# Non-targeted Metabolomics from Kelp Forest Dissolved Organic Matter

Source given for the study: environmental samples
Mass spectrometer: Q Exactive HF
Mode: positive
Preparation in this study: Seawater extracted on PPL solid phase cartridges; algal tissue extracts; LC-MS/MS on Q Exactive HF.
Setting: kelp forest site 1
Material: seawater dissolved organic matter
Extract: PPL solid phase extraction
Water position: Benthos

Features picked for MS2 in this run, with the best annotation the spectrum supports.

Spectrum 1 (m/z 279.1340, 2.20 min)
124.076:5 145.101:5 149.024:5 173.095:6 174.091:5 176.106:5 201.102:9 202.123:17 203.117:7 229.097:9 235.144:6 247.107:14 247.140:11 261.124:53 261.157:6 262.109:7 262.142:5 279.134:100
The ion is C14H19N2O4+. (p = 0.90).
Fragment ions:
279.134 precursor
262.109 C14H16NO4+ loss of NH3
261.124 C14H17N2O3+ loss of H2O
247.107 C13H15N2O3+ loss of CH4O
229.097 C13H13N2O2+ loss of CH6O2
202.123 C13H16NO+ loss of CH3NO3
201.102 C12H13N2O+ loss of C2H6O3
174.091 C11H12NO+
149.024 C8H5O3+
145.101 C11H13+
124.076 C7H10NO+

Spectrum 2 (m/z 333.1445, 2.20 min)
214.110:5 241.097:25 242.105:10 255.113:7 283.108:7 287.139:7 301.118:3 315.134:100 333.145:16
The ion is C17H21N2O5+. (p = 1.00).
Fragment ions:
333.145 precursor
315.134 C17H19N2O4+ loss of H2O
287.139 C16H19N2O3+ loss of CH2O2
283.108 C16H15N2O3+ loss of CH6O2
255.113 C15H15N2O2+ loss of C2H6O3
241.097 C14H13N2O2+ loss of C3H8O3

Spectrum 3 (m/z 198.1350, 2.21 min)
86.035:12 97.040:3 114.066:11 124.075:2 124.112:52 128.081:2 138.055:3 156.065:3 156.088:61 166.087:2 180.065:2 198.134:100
Likely formula C8H15N5O ([M+H]+, ion C8H16N5O+). (p = 0.97).
Chance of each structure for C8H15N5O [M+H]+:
Atrazine-2-hydroxy, CCNc1nc(O)nc(NC(C)C)n1 0.13
other 0.87
Fragment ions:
198.134 precursor
156.088 C5H10N5O+ loss of C3H6
114.066 C4H8N3O+ loss of C4H8N2
97.040 C4H5N2O+

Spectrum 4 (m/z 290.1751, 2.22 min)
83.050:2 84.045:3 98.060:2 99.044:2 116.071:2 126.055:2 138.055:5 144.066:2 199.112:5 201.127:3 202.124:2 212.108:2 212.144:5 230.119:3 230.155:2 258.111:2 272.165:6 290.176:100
The ion is C17H24NO3+. (p = 0.92).
Fragment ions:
290.176 precursor
272.165 C17H22NO2+ loss of H2O
230.155 C15H20NO+ loss of C2H4O2
230.119 C14H16NO2+ loss of C3H8O
212.144 C15H18N+ loss of C2H6O3
212.108 C14H14NO+ loss of C3H10O2
202.124 C13H16NO+ loss of C4H8O2
201.127 C14H17O+ loss of C3H7NO2
199.112 C14H15O+ loss of C3H9NO2
144.066 C6H10NO3+
138.055 C7H8NO2+
126.055 C6H8NO2+
116.071 C5H10NO2+
99.044 C5H7O2+
98.060 C5H8NO+
84.045 C4H6NO+
83.050 C5H7O+

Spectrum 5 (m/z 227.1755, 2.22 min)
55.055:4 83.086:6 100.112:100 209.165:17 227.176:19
The ion is C12H23N2O2+. (p = 1.00).
Fragment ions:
227.176 precursor
209.165 C12H21N2O+ loss of H2O
100.112 C6H14N+
83.086 C6H11+
55.055 C4H7+

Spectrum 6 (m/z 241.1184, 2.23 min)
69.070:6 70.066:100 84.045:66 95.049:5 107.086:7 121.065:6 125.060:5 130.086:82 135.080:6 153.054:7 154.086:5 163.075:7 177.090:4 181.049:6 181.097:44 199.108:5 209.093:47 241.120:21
The ion is C11H17N2O4+. May be an in-source fragment. (p = 1.00).
Fragment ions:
241.120 precursor
209.093 C10H13N2O3+ loss of CH4O
199.108 C9H15N2O3+ loss of C2H2O
181.097 C9H13N2O2+ loss of C2H4O2
181.049 C9H9O4+ loss of C2H8N2
163.075 C10H11O2+ loss of CH6N2O2
154.086 C8H12NO2+ loss of C3H5NO2
153.054 C8H9O3+ loss of C3H8N2O
135.080 C9H11O+
130.086 C6H12NO2+
125.060 C7H9O2+
121.065 C8H9O+
107.086 C8H11+
95.049 C6H7O+
84.045 C4H6NO+
70.066 C4H8N+
69.070 C5H9+

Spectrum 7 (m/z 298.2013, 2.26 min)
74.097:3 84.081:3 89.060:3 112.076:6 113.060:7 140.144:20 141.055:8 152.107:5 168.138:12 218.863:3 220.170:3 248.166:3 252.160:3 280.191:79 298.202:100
The ion is C16H28NO4+. (p = 0.99).
Fragment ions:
298.202 precursor
280.191 C16H26NO3+ loss of H2O
168.138 C10H18NO+
152.107 C9H14NO+
141.055 C7H9O3+
140.144 C9H18N+
113.060 C6H9O2+
112.076 C6H10NO+
84.081 C5H10N+

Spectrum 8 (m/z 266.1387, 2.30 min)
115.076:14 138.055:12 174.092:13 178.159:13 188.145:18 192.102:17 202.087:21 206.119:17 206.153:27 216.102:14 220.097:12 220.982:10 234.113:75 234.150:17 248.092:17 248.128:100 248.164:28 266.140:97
The ion is C14H20NO4+. (p = 1.00).
Fragment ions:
266.140 precursor
248.128 C14H18NO3+ loss of H2O
234.113 C13H16NO3+ loss of CH4O
220.097 C12H14NO3+ loss of C2H6O
216.102 C13H14NO2+ loss of CH6O2
206.119 C12H16NO2+ loss of C2H4O2
202.087 C12H12NO2+ loss of C2H8O2
192.102 C11H14NO2+ loss of C3H6O2
188.145 C13H18N+ loss of CH2O4
178.159 C12H20N+ loss of C2O4
174.092 C11H12NO+ loss of C3H8O3
138.055 C7H8NO2+
115.076 C6H11O2+

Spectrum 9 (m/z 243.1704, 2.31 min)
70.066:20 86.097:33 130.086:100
Likely formula C12H22N2O3 ([M+H]+, ion C12H23N2O3+). (p = 0.98).
Fragment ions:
130.086 C6H12NO2+
86.097 C5H12N+
70.066 C4H8N+

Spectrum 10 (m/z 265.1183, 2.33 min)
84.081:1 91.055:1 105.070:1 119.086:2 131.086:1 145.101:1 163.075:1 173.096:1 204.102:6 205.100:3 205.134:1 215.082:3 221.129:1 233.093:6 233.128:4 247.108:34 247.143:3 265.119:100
Likely formula C13H16N2O4 ([M+H]+, ion C13H17N2O4+). (p = 0.71).
Fragment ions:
265.119 precursor
247.108 C13H15N2O3+ loss of H2O
233.093 C12H13N2O3+ loss of CH4O
215.082 C12H11N2O2+ loss of CH6O2
204.102 C12H14NO2+ loss of CH3NO2
119.086 C9H11+

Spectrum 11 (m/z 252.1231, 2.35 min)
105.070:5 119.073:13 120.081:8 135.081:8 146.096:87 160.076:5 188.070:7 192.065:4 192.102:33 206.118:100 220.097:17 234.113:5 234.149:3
Likely formula C13H17NO4 ([M+H]+, ion C13H18NO4+). (p = 0.97).
Chance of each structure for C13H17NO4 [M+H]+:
COC(=O)C(C)NC(Cc1ccccc1)C(=O)O (in silico) 0.10
1-methyl hydrogen 3-phenyl-2(s),2'(s)-iminodipropionate, COC(=O)C(Cc1ccccc1)NC(C)C(=O)O 0.08
CC(CC(=O)O)NC(Cc1ccccc1)C(=O)O (in silico) 0.04
other 0.78
Fragment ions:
234.113 C13H16NO3+ loss of H2O
220.097 C12H14NO3+ loss of CH4O
206.118 C12H16NO2+ loss of CH2O2
192.102 C11H14NO2+ loss of C2H4O2
192.065 C10H10NO3+ loss of C3H8O
160.076 C10H10NO+ loss of C3H8O3
146.096 C10H12N+
135.081 C9H11O+
120.081 C8H10N+
119.073 C8H9N+•
105.070 C8H9+

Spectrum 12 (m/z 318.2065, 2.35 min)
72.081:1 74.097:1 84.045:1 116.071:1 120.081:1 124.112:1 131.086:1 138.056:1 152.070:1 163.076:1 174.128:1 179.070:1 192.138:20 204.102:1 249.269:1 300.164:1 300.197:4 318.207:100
The ion is C19H28NO3+. (p = 0.98).
Fragment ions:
318.207 precursor
300.197 C19H26NO2+ loss of H2O
192.138 C12H18NO+
179.070 C10H11O3+
174.128 C12H16N+
163.076 C10H11O2+
124.112 C8H14N+
116.071 C5H10NO2+
74.097 C4H12N+
